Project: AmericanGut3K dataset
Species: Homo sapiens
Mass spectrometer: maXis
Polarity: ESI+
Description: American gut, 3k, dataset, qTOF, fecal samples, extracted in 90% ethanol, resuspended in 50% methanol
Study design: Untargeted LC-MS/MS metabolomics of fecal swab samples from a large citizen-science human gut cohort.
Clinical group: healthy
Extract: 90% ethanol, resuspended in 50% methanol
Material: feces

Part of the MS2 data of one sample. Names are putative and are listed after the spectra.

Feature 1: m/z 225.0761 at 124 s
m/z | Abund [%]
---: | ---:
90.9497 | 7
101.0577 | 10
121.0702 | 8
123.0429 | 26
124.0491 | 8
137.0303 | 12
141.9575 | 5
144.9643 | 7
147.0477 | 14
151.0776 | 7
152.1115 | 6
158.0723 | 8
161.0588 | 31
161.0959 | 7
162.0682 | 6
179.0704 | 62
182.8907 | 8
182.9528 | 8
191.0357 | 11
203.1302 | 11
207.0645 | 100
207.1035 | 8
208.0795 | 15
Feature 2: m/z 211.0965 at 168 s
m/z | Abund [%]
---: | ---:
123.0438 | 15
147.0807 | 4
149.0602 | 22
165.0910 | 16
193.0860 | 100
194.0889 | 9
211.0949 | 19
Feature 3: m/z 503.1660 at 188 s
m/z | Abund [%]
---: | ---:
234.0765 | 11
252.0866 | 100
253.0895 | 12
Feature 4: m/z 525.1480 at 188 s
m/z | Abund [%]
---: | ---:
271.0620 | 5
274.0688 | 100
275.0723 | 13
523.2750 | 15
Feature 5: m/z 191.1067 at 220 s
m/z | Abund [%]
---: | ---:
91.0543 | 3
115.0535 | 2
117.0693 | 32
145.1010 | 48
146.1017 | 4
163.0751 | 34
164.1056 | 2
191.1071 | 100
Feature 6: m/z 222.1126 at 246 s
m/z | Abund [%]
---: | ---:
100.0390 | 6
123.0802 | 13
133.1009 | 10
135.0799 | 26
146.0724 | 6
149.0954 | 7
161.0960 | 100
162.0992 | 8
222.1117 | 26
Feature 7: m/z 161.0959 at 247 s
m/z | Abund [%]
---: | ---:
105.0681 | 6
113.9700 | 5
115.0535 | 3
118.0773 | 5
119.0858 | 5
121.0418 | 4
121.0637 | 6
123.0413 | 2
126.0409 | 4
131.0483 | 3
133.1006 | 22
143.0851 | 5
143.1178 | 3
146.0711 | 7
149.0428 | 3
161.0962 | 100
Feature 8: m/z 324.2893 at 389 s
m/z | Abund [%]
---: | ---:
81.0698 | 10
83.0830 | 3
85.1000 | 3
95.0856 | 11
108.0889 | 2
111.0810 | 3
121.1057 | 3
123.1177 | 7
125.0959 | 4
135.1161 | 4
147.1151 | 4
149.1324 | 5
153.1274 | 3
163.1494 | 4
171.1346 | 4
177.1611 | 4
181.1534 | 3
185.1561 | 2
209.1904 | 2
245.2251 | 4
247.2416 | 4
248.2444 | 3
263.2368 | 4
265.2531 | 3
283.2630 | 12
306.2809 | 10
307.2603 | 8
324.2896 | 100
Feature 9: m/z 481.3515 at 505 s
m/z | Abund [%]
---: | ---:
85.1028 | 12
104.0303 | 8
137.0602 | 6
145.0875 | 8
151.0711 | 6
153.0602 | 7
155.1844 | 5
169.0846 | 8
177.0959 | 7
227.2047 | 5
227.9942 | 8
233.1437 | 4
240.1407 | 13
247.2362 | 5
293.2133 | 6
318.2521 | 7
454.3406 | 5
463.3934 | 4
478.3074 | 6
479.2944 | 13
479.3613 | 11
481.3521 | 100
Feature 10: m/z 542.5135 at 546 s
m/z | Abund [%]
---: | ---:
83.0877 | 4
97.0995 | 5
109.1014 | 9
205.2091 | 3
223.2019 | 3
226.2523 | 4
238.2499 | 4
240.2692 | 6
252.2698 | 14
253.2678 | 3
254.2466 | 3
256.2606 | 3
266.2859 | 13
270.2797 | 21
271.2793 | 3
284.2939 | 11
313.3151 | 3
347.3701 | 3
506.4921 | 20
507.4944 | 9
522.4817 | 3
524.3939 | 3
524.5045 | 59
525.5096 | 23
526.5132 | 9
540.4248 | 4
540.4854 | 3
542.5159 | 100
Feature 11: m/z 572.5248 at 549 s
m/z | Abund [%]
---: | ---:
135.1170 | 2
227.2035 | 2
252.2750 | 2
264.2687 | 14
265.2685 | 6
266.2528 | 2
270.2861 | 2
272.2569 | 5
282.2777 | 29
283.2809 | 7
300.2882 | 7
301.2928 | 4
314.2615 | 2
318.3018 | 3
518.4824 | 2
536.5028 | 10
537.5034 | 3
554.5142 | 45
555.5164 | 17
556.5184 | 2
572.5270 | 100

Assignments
1 (225.0761): The ion is C11H13O5+. (p = 0.99).
Assigned peaks: 207.0645: C11H11O4+ (loss of H2O); 179.0704: C10H11O3+ (loss of CH2O2); 161.0588: C10H9O2+ (loss of CH2O2 + H2O); 123.0429: C7H7O2+
2 (211.0965): Ion C11H15O4+, likely [M+H]+ of C11H14O4; structure open. (p = 0.99).
Assigned peaks: 211.0949: precursor; 193.0860: C11H13O3+ (loss of H2O); 165.0910: C10H13O2+ (loss of CH2O2); 149.0602: C9H9O2+ (loss of C2H6O2); 147.0807: C10H11O+ (loss of CH2O2 + H2O); 123.0438: C7H7O2+ (loss of C4H8O2)
Possible structures for C11H14O4 [M+H]+ (probability): O=C(O)CCCCc1cc(O)cc(O)c1 (42%); 5-34DiHydroxyPhenylValeric acid, O=C(O)CCCCc1ccc(O)c(O)c1 (8%); other (50%)
3 (503.1660): The ion is C24H27N2O10+. Likely class: Carboxylic acids and derivatives.
Assigned peaks: 252.0866: C12H14NO5+; 234.0765: C12H12NO4+
4 (525.1480): The ion is C24H26N2NaO10+. Another ion of the same compound would help confirm this.
Assigned peaks: 274.0688: C12H13NNaO5+
5 (191.1067): The ion is C12H15O2+. May be an in-source fragment. (p = 1.00).
Assigned peaks: 191.1071: precursor; 163.0751: C10H11O2+ (loss of C2H4); 145.1010: C11H13+ (loss of CH2O2); 117.0693: C9H9+ (loss of C3H6O2); 115.0535: C9H7+ (loss of C3H8O2); 91.0543: C7H7+
6 (222.1126): C12H15NO3, [M+H]+: Metaxalone or an isomer (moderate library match). O(CC1CNC(=O)O1)c1cc(C)cc(C)c1. (Phenol ethers).
Assigned peaks: 222.1117: precursor; 161.0960: C11H13O+ (loss of CH3NO2); 149.0954: C10H13O+ (loss of C2H3NO2); 135.0799: C9H11O+ (loss of C3H5NO2); 133.1009: C10H13+ (loss of C2H3NO3); 123.0802: C8H11O+ (loss of C4H5NO2); 100.0390: C4H6NO2+
7 (161.0959): The ion is C11H13O+. May be an in-source fragment. (p = 0.98).
Assigned peaks: 161.0962: precursor; 143.0851: C11H11+ (loss of H2O); 133.1006: C10H13+ (loss of CO); 131.0483: C9H7O+ (loss of C2H6); 121.0637: C8H9O+ (loss of C3H4); 119.0858: C9H11+ (loss of C2H2O); 118.0773: C9H10+•; 115.0535: C9H7+ (loss of C2H6O)
8 (324.2893): The ion is C20H38NO2+. (p = 1.00).
Assigned peaks: 324.2896: precursor; 283.2630: C18H35O2+ (loss of C2H3N); 265.2531: C18H33O+ (loss of C2H5NO); 263.2368: C18H31O+ (loss of C2H7NO); 247.2416: C18H31+ (loss of C2H7NO2); 245.2251: C18H29+ (loss of C2H9NO2); 209.1904: C14H25O+; 153.1274: C10H17O+; 149.1324: C11H17+; 135.1161: C10H15+; 125.0959: C8H13O+; 111.0810: C7H11O+; 95.0856: C7H11+; 85.1000: C6H13+; 81.0698: C6H9+
9 (481.3515): Unassigned.
10 (542.5135): Ion C33H68NO4+, likely [M+H]+ of C33H67NO4; structure open. Likely class: Sphingolipids. (p = 0.95).
Assigned peaks: 542.5159: precursor; 524.5045: C33H66NO3+ (loss of H2O); 506.4921: C33H64NO2+ (loss of 2 H2O); 284.2939: C18H38NO+; 254.2466: C16H32NO+; 226.2523: C15H32N+; 109.1014: C8H13+
11 (572.5248): Ion C34H70NO5+, likely [M+H]+ of C34H69NO5; structure open. (p = 0.95).
Assigned peaks: 572.5270: precursor; 554.5142: C34H68NO4+ (loss of H2O); 536.5028: C34H66NO3+ (loss of 2 H2O); 300.2882: C18H38NO2+; 282.2777: C18H36NO+; 272.2569: C16H34NO2+; 264.2687: C18H34N+; 135.1170: C10H15+
